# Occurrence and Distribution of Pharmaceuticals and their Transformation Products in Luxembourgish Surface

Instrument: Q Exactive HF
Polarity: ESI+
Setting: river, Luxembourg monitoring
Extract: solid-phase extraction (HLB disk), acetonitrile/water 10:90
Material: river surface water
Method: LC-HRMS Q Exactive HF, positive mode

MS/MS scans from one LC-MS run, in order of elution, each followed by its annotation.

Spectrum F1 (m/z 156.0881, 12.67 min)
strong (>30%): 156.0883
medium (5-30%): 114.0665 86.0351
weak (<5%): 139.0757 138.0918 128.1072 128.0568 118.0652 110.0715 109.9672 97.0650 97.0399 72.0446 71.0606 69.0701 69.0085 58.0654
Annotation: Formula C5H9N5O, ion [M+H]+. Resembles Atrazine-desisopropyl-2-hydroxy (CCNc1nc(=O)nc(N)[nH]1) but not peak for peak; possibly an isomer.

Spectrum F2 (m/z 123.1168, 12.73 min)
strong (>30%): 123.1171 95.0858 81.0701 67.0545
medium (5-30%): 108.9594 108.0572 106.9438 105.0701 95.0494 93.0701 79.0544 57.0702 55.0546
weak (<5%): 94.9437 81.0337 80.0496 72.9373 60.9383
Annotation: The ion is C9H15+. (p = 0.99)

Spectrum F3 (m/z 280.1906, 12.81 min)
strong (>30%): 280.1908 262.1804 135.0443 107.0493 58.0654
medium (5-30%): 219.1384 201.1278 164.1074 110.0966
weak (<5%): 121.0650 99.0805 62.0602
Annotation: C16H26NO3+; most likely C16H25NO3 as [M+H]+. No structure assigned. (p = 0.91).
Possible structures for C16H25NO3 [M+H]+ (probability): C[N+](C)([O-])CC(c1ccc(O)cc1)C1(O)CCCCC1: 39% | Tramadol N-Oxide, COc1cccc(C2(O)CCCCC2C[N+](C)(C)[O-])c1: 5% | none of these: 56%

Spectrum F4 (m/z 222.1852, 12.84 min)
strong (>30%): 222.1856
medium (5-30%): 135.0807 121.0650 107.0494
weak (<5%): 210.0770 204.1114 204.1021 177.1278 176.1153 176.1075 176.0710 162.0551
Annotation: The ion is C14H24NO+. (p = 1.00)

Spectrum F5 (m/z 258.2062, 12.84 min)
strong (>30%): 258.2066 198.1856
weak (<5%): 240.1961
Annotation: The ion is C14H28NO3+. (p = 0.98).
Possible structures for C14H27NO3 [M+H]+ (probability): 12-acetamidododecanoic acid, CC(=O)NCCCCCCCCCCCC(=O)O: 11% | CCCCCC1CCCC(CC(=O)O)N1CCO: 10% | none of these: 79%

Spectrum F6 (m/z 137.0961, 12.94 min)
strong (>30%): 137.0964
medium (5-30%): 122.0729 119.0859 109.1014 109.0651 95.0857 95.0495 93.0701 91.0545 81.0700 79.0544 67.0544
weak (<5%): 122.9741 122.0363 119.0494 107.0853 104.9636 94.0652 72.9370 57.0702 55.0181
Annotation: The ion is C9H13O+. (p = 1.00)

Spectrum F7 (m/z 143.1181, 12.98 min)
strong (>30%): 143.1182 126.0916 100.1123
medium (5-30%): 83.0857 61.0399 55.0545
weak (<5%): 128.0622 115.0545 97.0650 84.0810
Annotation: C7H15N2O+; most likely C7H14N2O as [M+H]+. No structure assigned. (p = 0.99)

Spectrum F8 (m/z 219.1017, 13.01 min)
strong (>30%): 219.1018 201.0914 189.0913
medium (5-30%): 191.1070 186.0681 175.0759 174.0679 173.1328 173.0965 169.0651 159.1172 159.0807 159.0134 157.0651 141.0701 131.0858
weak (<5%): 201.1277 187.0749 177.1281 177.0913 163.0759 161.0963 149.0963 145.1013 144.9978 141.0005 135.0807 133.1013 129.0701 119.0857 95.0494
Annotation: The ion is C13H15O3+. (p = 1.00)

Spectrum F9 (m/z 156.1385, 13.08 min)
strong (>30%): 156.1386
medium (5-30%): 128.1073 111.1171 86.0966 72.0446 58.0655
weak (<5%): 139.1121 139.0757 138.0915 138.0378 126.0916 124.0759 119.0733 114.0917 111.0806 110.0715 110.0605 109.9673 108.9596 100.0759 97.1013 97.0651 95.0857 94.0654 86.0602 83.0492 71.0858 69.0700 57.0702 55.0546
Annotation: The ion is C9H18NO+. (p = 1.00)

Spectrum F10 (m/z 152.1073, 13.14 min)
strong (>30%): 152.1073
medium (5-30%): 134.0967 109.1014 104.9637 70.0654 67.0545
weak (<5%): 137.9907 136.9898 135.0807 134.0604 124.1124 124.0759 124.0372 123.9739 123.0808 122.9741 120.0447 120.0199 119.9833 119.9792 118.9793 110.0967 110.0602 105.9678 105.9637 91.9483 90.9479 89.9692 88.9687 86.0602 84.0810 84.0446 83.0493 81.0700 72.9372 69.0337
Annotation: The ion is C9H14NO+. (p = 0.99)

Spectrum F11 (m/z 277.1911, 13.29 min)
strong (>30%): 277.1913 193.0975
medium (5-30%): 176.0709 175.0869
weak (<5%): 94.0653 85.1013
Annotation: C16H25N2O2+; most likely C16H24N2O2 as [M+H]+. No structure assigned. (p = 0.98)

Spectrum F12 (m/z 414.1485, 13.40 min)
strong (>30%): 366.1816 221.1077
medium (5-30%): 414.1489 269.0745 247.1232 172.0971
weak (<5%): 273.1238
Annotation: C21H24N3O4S+; most likely C21H23N3O4S as [M+H]+. No structure assigned. Class: Benzothiazepines. (p = 0.98).
Possible structures for C21H23N3O4S [M+H]+ (probability): O=C(O)COCCN1CCN(C2=Nc3ccccc3S(=O)c3ccccc32)CC1 (in silico): 20% | none of these: 80%

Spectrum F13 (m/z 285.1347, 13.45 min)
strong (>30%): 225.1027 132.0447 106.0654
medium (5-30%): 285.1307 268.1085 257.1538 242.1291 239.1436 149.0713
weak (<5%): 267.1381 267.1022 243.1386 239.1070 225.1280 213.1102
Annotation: Tentative composition C15H17N4O2+. (p = 0.68).
Possible structures for C15H16N4O2 [M+H]+ (probability): NC(=O)Nc1ccc(Cc2ccc(NC(N)=O)cc2)cc1: 34% | none of these: 66%

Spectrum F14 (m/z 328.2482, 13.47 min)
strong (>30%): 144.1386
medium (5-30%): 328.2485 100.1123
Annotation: The ion is C18H34NO4+. (p = 0.97)

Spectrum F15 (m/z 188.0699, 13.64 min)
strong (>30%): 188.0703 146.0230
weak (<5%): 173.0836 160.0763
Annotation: [M+H]+ of C6H10ClN5: Deethylatrazine, CC(C)Nc1nc(N)nc(Cl)n1. Class: Triazines. (p = 0.95).
Possible structures for C6H10ClN5 [M+H]+ (probability): Deethylatrazine, CC(C)Nc1nc(N)nc(Cl)n1: 95% | none of these: 5%

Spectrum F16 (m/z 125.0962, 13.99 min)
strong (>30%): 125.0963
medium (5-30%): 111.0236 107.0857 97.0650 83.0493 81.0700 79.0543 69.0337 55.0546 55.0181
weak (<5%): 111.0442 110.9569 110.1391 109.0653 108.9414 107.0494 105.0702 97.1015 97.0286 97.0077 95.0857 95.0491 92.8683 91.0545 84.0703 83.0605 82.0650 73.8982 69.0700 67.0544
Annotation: The ion is C8H13O+. (p = 1.00)

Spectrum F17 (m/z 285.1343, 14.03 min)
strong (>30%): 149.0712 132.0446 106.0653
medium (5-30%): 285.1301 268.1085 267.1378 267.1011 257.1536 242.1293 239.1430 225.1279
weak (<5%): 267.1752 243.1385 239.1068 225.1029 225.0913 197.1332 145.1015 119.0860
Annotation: Tentative composition C15H17N4O2+. (p = 0.68).
Possible structures for C15H16N4O2 [M+H]+ (probability): NC(=O)Nc1ccc(Cc2ccc(NC(N)=O)cc2)cc1: 34% | none of these: 66%

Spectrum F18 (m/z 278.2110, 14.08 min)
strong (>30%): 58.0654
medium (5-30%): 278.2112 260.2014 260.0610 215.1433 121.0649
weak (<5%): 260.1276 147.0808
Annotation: Level 2: Venlafaxine | C17H27NO2 | [M+H]+ | COc1ccc(C(CN(C)C)C2(O)CCCCC2)cc1 The spectrum does not separate it from Zenidolol (Cc1ccc(OCC(O)C(C)NC(C)C)c2c1CCC2).
